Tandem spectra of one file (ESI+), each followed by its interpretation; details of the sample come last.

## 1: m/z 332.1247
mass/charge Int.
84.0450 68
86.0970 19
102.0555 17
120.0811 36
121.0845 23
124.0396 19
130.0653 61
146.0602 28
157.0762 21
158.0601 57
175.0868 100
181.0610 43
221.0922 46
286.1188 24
Likely formula C16H17N3O5 ([M+H]+, ion C16H18N3O5+). Confidence 0.75. Retention time: 8.8 min.
Fragment ions: m/z 286.1188 C15H16N3O3+ (loss of CH2O2); m/z 221.0922 C11H13N2O3+; m/z 181.0610 C8H9N2O3+; m/z 175.0868 C10H11N2O+; m/z 158.0601 C10H8NO+; m/z 157.0762 C10H9N2+; m/z 146.0602 C9H8NO+; m/z 130.0653 C9H8N+; m/z 124.0396 C6H6NO2+; m/z 120.0811 C8H10N+; m/z 102.0555 C4H8NO2+; m/z 86.0970 C5H12N+; m/z 84.0450 C4H6NO+

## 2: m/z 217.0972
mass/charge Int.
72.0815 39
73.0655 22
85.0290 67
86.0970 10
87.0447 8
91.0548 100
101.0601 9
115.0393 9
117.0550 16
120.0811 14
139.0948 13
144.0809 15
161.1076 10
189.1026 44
The ion is C12H13N2O2+. Confidence 0.99. Retention time: 8.6 min.
Structure candidates for C12H12N2O2 [M+H]+, most likely first: Cyclo-(dehydroAla-Phe), C=C1NC(=O)C(Cc2ccccc2)NC1=O (0.14); other (0.86)
Fragment ions: m/z 189.1026 C11H13N2O+ (loss of CO); m/z 161.1076 C10H13N2+ (loss of C2O2); m/z 144.0809 C10H10N+ (loss of C2H3NO2); m/z 120.0811 C8H10N+ (loss of C4H3NO2); m/z 101.0601 C5H9O2+; m/z 91.0548 C7H7+; m/z 87.0447 C4H7O2+; m/z 85.0290 C4H5O2+; m/z 73.0655 C4H9O+

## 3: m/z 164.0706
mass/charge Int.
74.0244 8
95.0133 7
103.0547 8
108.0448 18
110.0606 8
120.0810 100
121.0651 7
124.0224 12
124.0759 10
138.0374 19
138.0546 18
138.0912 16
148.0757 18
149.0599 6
The ion is C9H10NO2+. Confidence 0.99. Retention time: 8.5 min.
Fragment ions: m/z 138.0546 C7H8NO2+ (loss of C2H2); m/z 121.0651 C8H9O+ (loss of HNCO); m/z 120.0810 C8H10N+ (loss of CO2); m/z 110.0606 C6H8NO+ (loss of C3H2O); m/z 108.0448 C6H6NO+ (loss of C3H4O); m/z 103.0547 C8H7+ (loss of CH3NO2); m/z 95.0133 C5H3O2+ (loss of C4H7N); m/z 74.0244 C2H4NO2+ (loss of C7H6)

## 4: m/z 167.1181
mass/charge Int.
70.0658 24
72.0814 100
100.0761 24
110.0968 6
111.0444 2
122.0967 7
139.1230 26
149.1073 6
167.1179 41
The ion is C9H15N2O+. Confidence 1.00. Retention time: 8.3 min.
Fragment ions: m/z 167.1179 C9H15N2O+ (precursor); m/z 149.1073 C9H13N2+ (loss of H2O); m/z 139.1230 C8H15N2+ (loss of CO); m/z 122.0967 C8H12N+ (loss of CH3NO); m/z 110.0968 C7H12N+ (loss of C2H3NO); m/z 100.0761 C5H10NO+ (loss of C4H5N); m/z 72.0814 C4H10N+ (loss of C5H5NO); m/z 70.0658 C4H8N+ (loss of C5H7NO)

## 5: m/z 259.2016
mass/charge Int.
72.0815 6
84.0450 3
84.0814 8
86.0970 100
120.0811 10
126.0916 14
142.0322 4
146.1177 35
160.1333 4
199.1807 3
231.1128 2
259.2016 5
The ion is C13H27N2O3+. Class: Carboxylic acids and derivatives. Confidence 1.00. Retention time: 8.3 min.
Fragment ions: m/z 259.2016 C13H27N2O3+ (precursor); m/z 160.1333 C8H18NO2+ (loss of C5H9NO); m/z 146.1177 C7H16NO2+; m/z 126.0916 C7H12NO+; m/z 120.0811 C8H10N+; m/z 86.0970 C5H12N+; m/z 84.0814 C5H10N+; m/z 72.0815 C4H10N+

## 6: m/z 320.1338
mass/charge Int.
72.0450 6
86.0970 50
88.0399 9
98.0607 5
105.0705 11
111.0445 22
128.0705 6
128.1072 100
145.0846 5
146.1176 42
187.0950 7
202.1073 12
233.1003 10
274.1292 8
The ion is C13H22NO8+. Confidence 0.90. Retention time: 8.4 min.
Fragment ions: m/z 274.1292 C12H20NO6+ (loss of CH2O2); m/z 202.1073 C9H16NO4+; m/z 146.1176 C7H16NO2+; m/z 128.1072 C7H14NO+; m/z 128.0705 C6H10NO2+; m/z 111.0445 C6H7O2+; m/z 105.0705 C8H9+; m/z 98.0607 C5H8NO+; m/z 88.0399 C3H6NO2+; m/z 86.0970 C5H12N+; m/z 72.0450 C3H6NO+

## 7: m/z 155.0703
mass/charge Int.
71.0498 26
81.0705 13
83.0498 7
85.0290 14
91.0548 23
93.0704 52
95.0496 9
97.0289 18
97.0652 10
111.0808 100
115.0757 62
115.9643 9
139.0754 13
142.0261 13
The ion is C8H11O3+. Confidence 1.00. Retention time: 8.2 min.
Fragment ions: m/z 111.0808 C7H11O+ (loss of CO2); m/z 97.0652 C6H9O+ (loss of C2H2O2); m/z 97.0289 C5H5O2+ (loss of C3H6O); m/z 95.0496 C6H7O+ (loss of C2H4O2); m/z 93.0704 C7H9+ (loss of CH2O3); m/z 91.0548 C7H7+ (loss of CH2O2 + H2O); m/z 85.0290 C4H5O2+ (loss of C4H6O); m/z 83.0498 C5H7O+ (loss of C3H4O2); m/z 81.0705 C6H9+ (loss of C2H2O3); m/z 71.0498 C4H7O+ (loss of C4H4O2)

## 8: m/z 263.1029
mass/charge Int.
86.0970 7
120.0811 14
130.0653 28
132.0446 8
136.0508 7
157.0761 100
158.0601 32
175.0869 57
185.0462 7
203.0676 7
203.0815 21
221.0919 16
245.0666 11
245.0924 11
Likely formula C13H14N2O4 ([M+H]+, ion C13H15N2O4+). Class: Indoles and derivatives. Confidence 0.95. Retention time: 8.8 min.
Structure candidates for C13H14N2O4 [M+H]+, most likely first: CC(=O)N1C(C(=O)O)CC2(O)c3ccccc3NC12 (0.40); 2-acetamido-3-(2-oxo-1,3-dihydroindol-3-yl)propanoic acid, CC(=O)NC(CC1C(=O)Nc2ccccc21)C(=O)O (0.16); other (0.44)
Fragment ions: m/z 245.0924 C13H13N2O3+ (loss of H2O); m/z 221.0919 C11H13N2O3+ (loss of C2H2O); m/z 203.0815 C11H11N2O2+ (loss of C2H4O2); m/z 175.0869 C10H11N2O+ (loss of C3H4O3); m/z 158.0601 C10H8NO+; m/z 157.0761 C10H9N2+; m/z 132.0446 C8H6NO+; m/z 130.0653 C9H8N+; m/z 120.0811 C8H10N+

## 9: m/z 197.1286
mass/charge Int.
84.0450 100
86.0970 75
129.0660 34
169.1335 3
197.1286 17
The ion is C10H17N2O2+. Class: Carboxylic acids and derivatives. May be an in-source fragment. Confidence 0.93. Retention time: 8.5 min.
Fragment ions: m/z 197.1286 C10H17N2O2+ (precursor); m/z 129.0660 C5H9N2O2+ (loss of C5H8); m/z 86.0970 C5H12N+; m/z 84.0450 C4H6NO+

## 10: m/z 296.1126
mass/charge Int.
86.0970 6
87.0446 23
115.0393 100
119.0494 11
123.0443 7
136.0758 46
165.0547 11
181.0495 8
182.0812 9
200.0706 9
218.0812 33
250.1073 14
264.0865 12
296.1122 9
Likely formula C14H17NO6 ([M+H]+, ion C14H18NO6+). Class: Carboxylic acids and derivatives. Confidence 0.99. Retention time: 8.8 min.
Fragment ions: m/z 296.1122 C14H18NO6+ (precursor); m/z 264.0865 C13H14NO5+ (loss of CH4O); m/z 250.1073 C13H16NO4+ (loss of CH2O2); m/z 218.0812 C12H12NO3+ (loss of C2H6O3); m/z 200.0706 C12H10NO2+ (loss of C2H8O4); m/z 182.0812 C9H12NO3+; m/z 181.0495 C9H9O4+; m/z 165.0547 C9H9O3+; m/z 136.0758 C8H10NO+; m/z 123.0443 C7H7O2+; m/z 119.0494 C8H7O+; m/z 115.0393 C5H7O3+; m/z 87.0446 C4H7O2+; m/z 86.0970 C5H12N+

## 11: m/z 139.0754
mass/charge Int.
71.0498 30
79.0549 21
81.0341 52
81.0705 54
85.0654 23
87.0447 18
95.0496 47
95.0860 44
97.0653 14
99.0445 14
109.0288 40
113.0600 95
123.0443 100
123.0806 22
The ion is C8H11O2+. Confidence 1.00. Retention time: 8.7 min.
Fragment ions: m/z 123.0443 C7H7O2+ (loss of CH4); m/z 113.0600 C6H9O2+ (loss of C2H2); m/z 109.0288 C6H5O2+ (loss of C2H6); m/z 99.0445 C5H7O2+ (loss of C3H4); m/z 97.0653 C6H9O+ (loss of C2H2O); m/z 95.0860 C7H11+ (loss of CO2); m/z 95.0496 C6H7O+ (loss of C2H4O); m/z 87.0447 C4H7O2+ (loss of C4H4); m/z 85.0654 C5H9O+ (loss of C3H2O); m/z 81.0705 C6H9+ (loss of C2H2O2); m/z 81.0341 C5H5O+ (loss of C3H6O); m/z 79.0549 C6H7+ (loss of C2H4O2); m/z 71.0498 C4H7O+ (loss of C4H4O)

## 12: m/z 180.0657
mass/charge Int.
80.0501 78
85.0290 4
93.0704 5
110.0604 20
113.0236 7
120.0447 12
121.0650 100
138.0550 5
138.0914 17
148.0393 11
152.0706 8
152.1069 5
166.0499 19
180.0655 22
The ion is C9H10NO3+. Confidence 0.99. Retention time: 8.7 min.
Fragment ions: m/z 180.0655 C9H10NO3+ (precursor); m/z 166.0499 C8H8NO3+ (loss of CH2); m/z 152.0706 C8H10NO2+ (loss of CO); m/z 148.0393 C8H6NO2+ (loss of CH4O); m/z 138.0550 C7H8NO2+ (loss of C2H2O); m/z 121.0650 C8H9O+ (loss of CHNO2); m/z 120.0447 C7H6NO+ (loss of C2H4O2); m/z 113.0236 C5H5O3+ (loss of C4H5N); m/z 110.0604 C6H8NO+ (loss of C3H2O2); m/z 93.0704 C7H9+ (loss of C2HNO3); m/z 85.0290 C4H5O2+ (loss of C5H5NO); m/z 80.0501 C5H6N+

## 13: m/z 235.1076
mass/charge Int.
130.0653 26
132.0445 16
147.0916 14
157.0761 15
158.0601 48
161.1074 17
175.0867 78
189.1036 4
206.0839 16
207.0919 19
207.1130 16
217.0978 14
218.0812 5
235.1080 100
Likely formula C12H14N2O3 ([M+H]+, ion C12H15N2O3+). Confidence 0.88. Retention time: 8.7 min.
Structure candidates for C12H14N2O3 [M+H]+, most likely first: COC(=O)C(N)CC1C(=O)Nc2ccccc21 (in silico) (0.15); COC(=O)CC1c2ccccc2NC(=O)C1N (0.05); COC(=O)C1CC2c3ccccc3NOC2N1 (0.05); COC(=O)C1CC2(O)c3ccccc3NC2N1 (0.05); other (0.70)
Fragment ions: m/z 235.1080 C12H15N2O3+ (precursor); m/z 218.0812 C12H12NO3+ (loss of NH3); m/z 217.0978 C12H13N2O2+ (loss of H2O); m/z 207.1130 C11H15N2O2+ (loss of CO); m/z 189.1036 C11H13N2O+ (loss of CH2O2); m/z 175.0867 C10H11N2O+ (loss of C2H4O2); m/z 161.1074 C10H13N2+ (loss of C2H2O3); m/z 158.0601 C10H8NO+ (loss of C2H7NO2); m/z 157.0761 C10H9N2+ (loss of C2H6O3); m/z 147.0916 C9H11N2+ (loss of C3H4O3); m/z 132.0445 C8H6NO+; m/z 130.0653 C9H8N+

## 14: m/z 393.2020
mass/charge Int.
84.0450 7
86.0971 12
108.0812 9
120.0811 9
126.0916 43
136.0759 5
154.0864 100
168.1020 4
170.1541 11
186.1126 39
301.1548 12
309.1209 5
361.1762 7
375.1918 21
Likely formula C20H28N2O6 ([M+H]+, ion C20H29N2O6+). Confidence 0.78. Retention time: 8.4 min.
Fragment ions: m/z 375.1918 C20H27N2O5+ (loss of H2O); m/z 361.1762 C19H25N2O5+ (loss of CH4O); m/z 301.1548 C17H21N2O3+ (loss of C3H8O3); m/z 186.1126 C9H16NO3+; m/z 170.1541 C10H20NO+; m/z 168.1020 C9H14NO2+; m/z 154.0864 C8H12NO2+; m/z 136.0759 C8H10NO+; m/z 126.0916 C7H12NO+; m/z 120.0811 C8H10N+; m/z 108.0812 C7H10N+; m/z 86.0971 C5H12N+; m/z 84.0450 C4H6NO+

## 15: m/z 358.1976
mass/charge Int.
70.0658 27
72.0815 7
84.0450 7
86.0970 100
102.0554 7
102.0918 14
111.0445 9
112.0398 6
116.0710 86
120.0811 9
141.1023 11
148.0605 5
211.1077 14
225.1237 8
Likely formula C16H27N3O6 ([M+H]+, ion C16H28N3O6+). Class: Carboxylic acids and derivatives. Confidence 0.91. Retention time: 8.6 min.
Structure candidates for C16H27N3O6 [M+H]+, most likely first: CCC(C)C(NC(=O)C(CO)NC(C)=O)C(=O)N1CCCC1C(=O)O (in silico) (0.12); other (0.88)
Fragment ions: m/z 225.1237 C11H17N2O3+; m/z 211.1077 C10H15N2O3+; m/z 148.0605 C5H10NO4+; m/z 141.1023 C7H13N2O+; m/z 120.0811 C8H10N+; m/z 116.0710 C5H10NO2+; m/z 112.0398 C5H6NO2+; m/z 111.0445 C6H7O2+; m/z 102.0918 C5H12NO+; m/z 102.0554 C4H8NO2+; m/z 86.0970 C5H12N+; m/z 84.0450 C4H6NO+; m/z 72.0815 C4H10N+; m/z 70.0658 C4H8N+

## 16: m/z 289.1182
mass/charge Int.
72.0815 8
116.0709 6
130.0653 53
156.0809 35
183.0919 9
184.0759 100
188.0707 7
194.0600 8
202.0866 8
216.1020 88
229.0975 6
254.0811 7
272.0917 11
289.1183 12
Formula only (level 4): C15H16N2O4, [M+H]+. Retention time: 8.5 min.
Fragment ions: m/z 289.1183 C15H17N2O4+ (precursor); m/z 272.0917 C15H14NO4+ (loss of NH3); m/z 254.0811 C15H12NO3+ (loss of H2O + NH3); m/z 229.0975 C13H13N2O2+ (loss of C2H4O2); m/z 216.1020 C13H14NO2+ (loss of C2H3NO2); m/z 202.0866 C12H12NO2+ (loss of C3H5NO2); m/z 194.0600 C13H8NO+ (loss of C2H9NO3); m/z 188.0707 C11H10NO2+; m/z 184.0759 C12H10NO+; m/z 183.0919 C12H11N2+; m/z 156.0809 C11H10N+; m/z 130.0653 C9H8N+; m/z 116.0709 C5H10NO2+; m/z 72.0815 C4H10N+

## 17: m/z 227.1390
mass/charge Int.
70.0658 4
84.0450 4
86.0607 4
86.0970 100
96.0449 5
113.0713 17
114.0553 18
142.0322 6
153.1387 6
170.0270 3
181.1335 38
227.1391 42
Likely formula C11H18N2O3 ([M+H]+, ion C11H19N2O3+). Class: Carboxylic acids and derivatives. Confidence 0.91. Retention time: 8.3 min.
Structure candidates for C11H18N2O3 [M+H]+, most likely first: CC(C)CC1NC(=O)C2C(O)CCN2C1=O (0.03); CCC(C)C1NC(=O)C2C(O)CCN2C1=O (0.03); CC(C)CC1N=C(O)C2CCC(O)N2C1=O (0.03); Staphyloamide A, CCC(C)C1NC(=O)C2(O)CCCN2C1=O (0.03); other (0.88)
Fragment ions: m/z 227.1391 C11H19N2O3+ (precursor); m/z 181.1335 C10H17N2O+ (loss of CH2O2); m/z 153.1387 C9H17N2+ (loss of C2H2O3); m/z 114.0553 C5H8NO2+; m/z 113.0713 C5H9N2O+; m/z 96.0449 C5H6NO+; m/z 86.0970 C5H12N+; m/z 86.0607 C4H8NO+; m/z 70.0658 C4H8N+

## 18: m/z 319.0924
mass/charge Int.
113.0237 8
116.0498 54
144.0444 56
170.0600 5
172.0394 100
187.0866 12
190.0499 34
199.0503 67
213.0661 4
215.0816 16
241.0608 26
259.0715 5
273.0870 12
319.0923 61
Likely formula C15H14N2O6 ([M+H]+, ion C15H15N2O6+). Class: Carboxylic acids and derivatives. Confidence 1.00. Retention time: 8.7 min.
Structure candidates for C15H14N2O6 [M+H]+, most likely first: COC(=O)CC(NC(=O)c1cc(O)nc2ccccc12)C(=O)O (0.07); O=C(O)CCC(NC(=O)c1cc(=O)[nH]c2ccccc12)C(=O)O (in silico) (0.03); other (0.90)
Fragment ions: m/z 319.0923 C15H15N2O6+ (precursor); m/z 273.0870 C14H13N2O4+ (loss of CH2O2); m/z 259.0715 C13H11N2O4+ (loss of C2H4O2); m/z 241.0608 C13H9N2O3+ (loss of C2H6O3); m/z 215.0816 C12H11N2O2+; m/z 213.0661 C12H9N2O2+; m/z 199.0503 C11H7N2O2+; m/z 190.0499 C10H8NO3+; m/z 187.0866 C11H11N2O+; m/z 172.0394 C10H6NO2+; m/z 170.0600 C11H8NO+; m/z 144.0444 C9H6NO+; m/z 116.0498 C8H6N+; m/z 113.0237 C5H5O3+

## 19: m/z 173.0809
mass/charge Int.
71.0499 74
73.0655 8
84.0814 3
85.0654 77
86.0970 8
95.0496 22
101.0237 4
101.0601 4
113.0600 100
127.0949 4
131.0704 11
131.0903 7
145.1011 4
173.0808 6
The ion is C8H13O4+. Confidence 0.99. Retention time: 8.5 min.
Fragment ions: m/z 173.0808 C8H13O4+ (precursor); m/z 131.0704 C6H11O3+ (loss of C2H2O); m/z 113.0600 C6H9O2+ (loss of C2H4O2); m/z 101.0237 C4H5O3+ (loss of C4H8O); m/z 95.0496 C6H7O+ (loss of C2H6O3); m/z 85.0654 C5H9O+ (loss of C3H4O3); m/z 73.0655 C4H9O+; m/z 71.0499 C4H7O+

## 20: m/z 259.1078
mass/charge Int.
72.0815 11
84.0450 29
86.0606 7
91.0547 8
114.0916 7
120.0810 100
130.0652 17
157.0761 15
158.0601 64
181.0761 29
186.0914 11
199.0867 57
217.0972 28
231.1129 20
The ion is C14H15N2O3+. Class: Carboxylic acids and derivatives. Confidence 1.00. Retention time: 8.7 min.
Fragment ions: m/z 231.1129 C13H15N2O2+ (loss of CO); m/z 217.0972 C12H13N2O2+ (loss of C2H2O); m/z 199.0867 C12H11N2O+ (loss of C2H4O2); m/z 186.0914 C12H12NO+ (loss of C2H3NO2); m/z 181.0761 C12H9N2+ (loss of C2H6O3); m/z 158.0601 C10H8NO+; m/z 157.0761 C10H9N2+; m/z 130.0652 C9H8N+; m/z 120.0810 C8H10N+; m/z 91.0547 C7H7+; m/z 86.0606 C4H8NO+; m/z 84.0450 C4H6NO+; m/z 72.0815 C4H10N+

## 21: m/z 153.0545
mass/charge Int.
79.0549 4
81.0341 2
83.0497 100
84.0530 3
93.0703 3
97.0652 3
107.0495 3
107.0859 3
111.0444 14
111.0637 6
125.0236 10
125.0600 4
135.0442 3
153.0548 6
Level 3: related to the [M+H-H2O]+ ion of 3-(4-methoxy-6-oxopyran-2-yl)butanoic acid, COc1cc(C(C)CC(=O)O)oc(=O)c1, with -C2H2O (-42.0106 Da). That gives C8H9O3+. The formula is firmer than the structure. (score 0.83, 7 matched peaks). Retention time: 8.5 min.
Fragment ions: m/z 153.0548 C8H9O3+ (precursor); m/z 125.0600 C7H9O2+ (loss of CO); m/z 125.0236 C6H5O3+ (loss of C2H4); m/z 111.0444 C6H7O2+ (loss of C2H2O); m/z 107.0495 C7H7O+ (loss of CH2O2); m/z 97.0652 C6H9O+ (loss of C2O2); m/z 83.0497 C5H7O+ (loss of C3H2O2)

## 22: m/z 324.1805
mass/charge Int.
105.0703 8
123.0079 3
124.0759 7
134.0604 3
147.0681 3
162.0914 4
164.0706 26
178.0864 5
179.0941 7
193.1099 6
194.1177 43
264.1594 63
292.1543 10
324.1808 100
The ion is C17H26NO5+. Confidence 0.97. Retention time: 8.8 min.
Fragment ions: m/z 324.1808 C17H26NO5+ (precursor); m/z 292.1543 C16H22NO4+ (loss of CH4O); m/z 264.1594 C15H22NO3+ (loss of C2H4O2); m/z 194.1177 C11H16NO2+; m/z 179.0941 C10H13NO2+•; m/z 178.0864 C10H12NO2+; m/z 164.0706 C9H10NO2+; m/z 162.0914 C10H12NO+; m/z 124.0759 C7H10NO+; m/z 105.0703 C8H9+

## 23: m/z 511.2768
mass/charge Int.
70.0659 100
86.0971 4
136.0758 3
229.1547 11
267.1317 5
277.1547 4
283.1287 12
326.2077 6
Likely formula C24H38N4O8 ([M+H]+, ion C24H39N4O8+). Confidence 0.91. Retention time: 8.6 min.
Fragment ions: m/z 326.2077 C16H28N3O4+; m/z 283.1287 C13H19N2O5+; m/z 229.1547 C11H21N2O3+; m/z 86.0971 C5H12N+; m/z 70.0659 C4H8N+

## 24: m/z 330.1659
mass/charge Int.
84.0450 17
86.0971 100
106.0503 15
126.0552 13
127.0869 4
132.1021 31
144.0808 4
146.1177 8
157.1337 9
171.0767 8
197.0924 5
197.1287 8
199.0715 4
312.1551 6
Likely formula C14H23N3O6 ([M+H]+, ion C14H24N3O6+). Class: Carboxylic acids and derivatives. Confidence 0.73. Retention time: 8.4 min.
Structure candidates for C14H23N3O6 [M+H]+, most likely first: CC(C)CC(NC(=O)C(CO)NC(=O)C1CCC(=O)N1)C(=O)O (in silico) (0.07); CCC(C)C(NC(=O)C(CO)NC(=O)C1CCC(=O)N1)C(=O)O (in silico) (0.07); other (0.86)
Fragment ions: m/z 312.1551 C14H22N3O5+ (loss of H2O); m/z 197.1287 C10H17N2O2+; m/z 197.0924 C9H13N2O3+; m/z 171.0767 C7H11N2O3+; m/z 157.1337 C8H17N2O+; m/z 146.1177 C7H16NO2+; m/z 132.1021 C6H14NO2+; m/z 126.0552 C6H8NO2+; m/z 106.0503 C3H8NO3+; m/z 86.0971 C5H12N+; m/z 84.0450 C4H6NO+

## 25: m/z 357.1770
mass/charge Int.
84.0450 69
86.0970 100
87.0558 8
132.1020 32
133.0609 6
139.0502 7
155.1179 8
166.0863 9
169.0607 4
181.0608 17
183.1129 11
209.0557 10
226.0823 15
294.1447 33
Likely formula C15H24N4O6 ([M+H]+, ion C15H25N4O6+). Confidence 0.99. Retention time: 8.3 min.
Fragment ions: m/z 294.1447 C14H20N3O4+ (loss of CH5NO2); m/z 226.0823 C9H12N3O4+; m/z 209.0557 C9H9N2O4+; m/z 183.1129 C9H15N2O2+; m/z 181.0608 C8H9N2O3+; m/z 166.0863 C9H12NO2+; m/z 155.1179 C8H15N2O+; m/z 139.0502 C6H7N2O2+; m/z 133.0609 C4H9N2O3+; m/z 132.1020 C6H14NO2+; m/z 87.0558 C3H7N2O+; m/z 86.0970 C5H12N+; m/z 84.0450 C4H6NO+

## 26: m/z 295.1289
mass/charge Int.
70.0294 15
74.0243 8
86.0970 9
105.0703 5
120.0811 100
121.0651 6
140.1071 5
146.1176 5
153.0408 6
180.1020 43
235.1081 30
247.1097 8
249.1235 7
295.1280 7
Tentative: Aspartame (C14H18N2O5, [M+H]+), c1(CC(NC(=O)C(N)CC(=O)O)C(=O)OC)ccccc1, or a close isomer. The spectrum does not separate it from 3-amino-4-((1-methoxy-1-oxo-3-phenylpropan-2-yl)amino)-2-oxobutanoic acid (COC(=O)C(Cc1ccccc1)NCC(N)C(=O)C(=O)O). Class: Organic acids and derivatives > Carboxylic acids and derivatives. Retention time: 8.2 min.
Fragment ions: m/z 295.1280 C14H19N2O5+ (precursor); m/z 235.1081 C12H15N2O3+ (loss of C2H4O2); m/z 180.1020 C10H14NO2+; m/z 121.0651 C8H9O+; m/z 120.0811 C8H10N+; m/z 70.0294 C3H4NO+

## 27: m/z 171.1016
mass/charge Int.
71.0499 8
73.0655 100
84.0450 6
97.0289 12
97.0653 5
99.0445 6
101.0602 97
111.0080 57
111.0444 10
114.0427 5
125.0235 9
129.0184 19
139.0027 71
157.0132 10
The ion is C9H15O3+. Confidence 0.98. Retention time: 8.6 min.
Fragment ions: m/z 111.0444 C6H7O2+ (loss of C3H8O); m/z 101.0602 C5H9O2+ (loss of C4H6O); m/z 99.0445 C5H7O2+ (loss of C4H8O); m/z 97.0653 C6H9O+ (loss of C3H6O2); m/z 97.0289 C5H5O2+ (loss of C4H10O); m/z 73.0655 C4H9O+ (loss of C5H6O2); m/z 71.0499 C4H7O+

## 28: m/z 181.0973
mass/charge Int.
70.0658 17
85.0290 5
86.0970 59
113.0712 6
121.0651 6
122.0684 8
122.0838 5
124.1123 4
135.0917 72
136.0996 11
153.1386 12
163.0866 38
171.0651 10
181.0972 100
The ion is C9H13N2O2+. Confidence 0.95. Retention time: 8.4 min.
Fragment ions: m/z 181.0972 C9H13N2O2+ (precursor); m/z 163.0866 C9H11N2O+ (loss of H2O); m/z 136.0996 C8H12N2+•; m/z 135.0917 C8H11N2+ (loss of CH2O2); m/z 121.0651 C8H9O+ (loss of CH4N2O); m/z 113.0712 C5H9N2O+ (loss of C4H4O); m/z 85.0290 C4H5O2+ (loss of C5H8N2); m/z 70.0658 C4H8N+

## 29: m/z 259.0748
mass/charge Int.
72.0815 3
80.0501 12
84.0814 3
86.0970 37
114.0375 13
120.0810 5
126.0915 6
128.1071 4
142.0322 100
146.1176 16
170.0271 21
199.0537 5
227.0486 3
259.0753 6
Likely formula C10H14N2O4S ([M+H]+, ion C10H15N2O4S+). Class: Carboxylic acids and derivatives. Confidence 0.93. Retention time: 8.3 min.
Fragment ions: m/z 259.0753 C10H15N2O4S+ (precursor); m/z 199.0537 C8H11N2O2S+ (loss of C2H4O2); m/z 170.0271 C7H8NO2S+ (loss of C3H7NO2); m/z 142.0322 C6H8NOS+; m/z 126.0915 C7H12NO+; m/z 120.0810 C8H10N+; m/z 114.0375 C5H8NS+; m/z 86.0970 C5H12N+; m/z 80.0501 C5H6N+

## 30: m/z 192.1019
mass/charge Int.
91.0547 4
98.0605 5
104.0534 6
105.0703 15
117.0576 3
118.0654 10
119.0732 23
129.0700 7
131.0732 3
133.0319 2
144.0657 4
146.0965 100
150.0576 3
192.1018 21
The ion is C11H14NO2+. Confidence 1.00. Retention time: 8.3 min.
Fragment ions: m/z 192.1018 C11H14NO2+ (precursor); m/z 146.0965 C10H12N+ (loss of CH2O2); m/z 129.0700 C10H9+ (loss of CH5NO2); m/z 119.0732 C8H9N+•; m/z 118.0654 C8H8N+ (loss of C3H6O2); m/z 105.0703 C8H9+ (loss of C3H5NO2); m/z 98.0605 C5H8NO+ (loss of C6H6O); m/z 91.0547 C7H7+

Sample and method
Species named by the depositors: Streptomyces
Mass spectrometer: Q Exactive
Extract: methanol
Genotype: wild type
Dataset: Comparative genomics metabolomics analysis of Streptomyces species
